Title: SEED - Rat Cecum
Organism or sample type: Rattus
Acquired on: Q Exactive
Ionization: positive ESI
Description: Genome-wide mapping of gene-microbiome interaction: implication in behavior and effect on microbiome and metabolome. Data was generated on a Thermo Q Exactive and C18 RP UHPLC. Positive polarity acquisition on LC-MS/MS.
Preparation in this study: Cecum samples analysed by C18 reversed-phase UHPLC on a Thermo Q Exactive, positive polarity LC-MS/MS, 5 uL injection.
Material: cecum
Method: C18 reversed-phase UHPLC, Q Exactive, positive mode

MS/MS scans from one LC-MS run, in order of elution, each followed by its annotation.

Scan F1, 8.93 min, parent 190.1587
190.159:100 C13H20N+ precursor
148.112:14 C10H14N+ (loss of C3H6)
149.023:8
174.127:1 C12H16N+ (loss of CH4)
134.096:1 C9H12N+ (loss of C4H8)
148.087:1
149.081:1
149.119:1
80.948:1
121.089:1
174.181:1
What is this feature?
The ion is C13H20N+.
Chance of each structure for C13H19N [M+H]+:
0.04 3,3-dimethyl-6-propan-2-yl-1,2-dihydroindole, CC(C)c1ccc2c(c1)NCC2(C)C
0.04 2-methyl-8-propan-2-yl-1,2,3,4-tetrahydroquinoline, CC1CCc2cccc(C(C)C)c2N1
0.04 3,3-dimethyl-7-propan-2-yl-1,2-dihydroindole, CC(C)c1cccc2c1NCC2(C)C
0.88 none of these

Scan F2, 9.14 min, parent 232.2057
232.206:100 C16H26N+ precursor
174.128:15 C12H16N+ (loss of C4H10)
190.158:10 C13H20N+ (loss of C3H6)
176.143:4 C12H18N+ (loss of C4H8)
104.008:4
161.875:3
131.028:3
73.060:3
64.918:2
Which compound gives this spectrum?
The ion is C16H26N+.
Chance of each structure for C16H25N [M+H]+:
0.11 2-ethylidene-3,3,5-trimethyl-1-propyl-4,5-dihydroindole, CC=C1N(CCC)C2=C(CC(C)C=C2)C1(C)C
0.03 2,2,4,7-tetramethyl-1-propan-2-yl-3,4-dihydroquinoline, Cc1ccc2c(c1)N(C(C)C)C(C)(C)CC2C
0.03 N-[2,6-di(propan-2-yl)phenyl]-2-methylpropan-1-imine, CC(C)C=Nc1c(C(C)C)cccc1C(C)C
0.83 none of these

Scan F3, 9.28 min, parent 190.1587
190.159:100 C13H20N+ precursor
148.112:13 C10H14N+ (loss of C3H6)
149.023:4
174.128:2 C12H16N+ (loss of CH4)
148.087:1
134.096:1 C9H12N+ (loss of C4H8)
149.081:1
174.114:1
161.120:1
155.091:1
Which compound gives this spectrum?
The ion is C13H20N+.

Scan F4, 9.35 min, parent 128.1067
128.107:100 C7H14NO+ precursor
69.070:29 C5H9+ (loss of C2H5NO)
88.076:22 C4H10NO+ (loss of C3H4)
70.065:19 C4H8N+ (loss of C3H6O)
59.931:4
55.055:4 C4H7+ (loss of C3H7NO)
87.019:4
104.952:3
85.040:3
109.090:2
62.960:2
Annotation?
The ion is C7H14NO+.
Chance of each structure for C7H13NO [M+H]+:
0.13 1-acetylpiperidine, CC(=O)N1CCCCC1
0.87 none of these

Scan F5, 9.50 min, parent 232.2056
232.206:100 C16H26N+ precursor
174.128:16 C12H16N+ (loss of C4H10)
148.112:7 C10H14N+ (loss of C6H12)
162.128:6 C11H16N+ (loss of C5H10)
199.240:3
125.996:3
52.075:3
Annotation?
The ion is C16H26N+.

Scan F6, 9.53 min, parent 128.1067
128.107:100 C7H14NO+ precursor
69.070:46 C5H9+ (loss of C2H5NO)
88.076:24 C4H10NO+ (loss of C3H4)
70.065:19 C4H8N+ (loss of C3H6O)
87.019:8
59.931:7
118.968:6
86.941:6
104.951:4
55.055:3 C4H7+ (loss of C3H7NO)
121.050:3
88.080:3
What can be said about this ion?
The ion is C7H14NO+.
Chance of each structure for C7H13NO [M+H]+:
0.13 1-acetylpiperidine, CC(=O)N1CCCCC1
0.87 none of these

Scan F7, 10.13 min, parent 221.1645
221.165:100 C13H21N2O+ precursor
162.127:40 C11H16N+ (loss of C2H5NO)
157.190:8
76.002:7
What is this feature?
Ion C13H21N2O+, likely [M+H]+ of C13H20N2O; structure open.

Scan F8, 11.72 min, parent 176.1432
176.143:100 C12H18N+ precursor
134.096:25 C9H12N+ (loss of C3H6)
135.091:2
133.076:1
136.099:1
160.112:1 C11H14N+ (loss of CH4)
What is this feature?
The ion is C12H18N+.

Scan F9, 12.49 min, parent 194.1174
194.117:100 C11H16NO2+ precursor
135.044:56 C8H7O2+ (loss of C3H9N)
58.066:18 C3H8N+
187.011:2
157.074:2
What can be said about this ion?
Ion C11H16NO2+, likely [M+H]+ of C11H15NO2; structure open.
Chance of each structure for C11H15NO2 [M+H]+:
0.16 1,3-Benzodioxolylbutanamine, CCC(N)Cc1ccc2c(c1)OCO2
0.05 3-[[ethyl(methyl)amino]methyl]benzoic acid, CCN(C)Cc1cccc(C(=O)O)c1
0.03 CNC(C)Cc1cccc(C(=O)O)c1 (in silico)
0.76 none of these
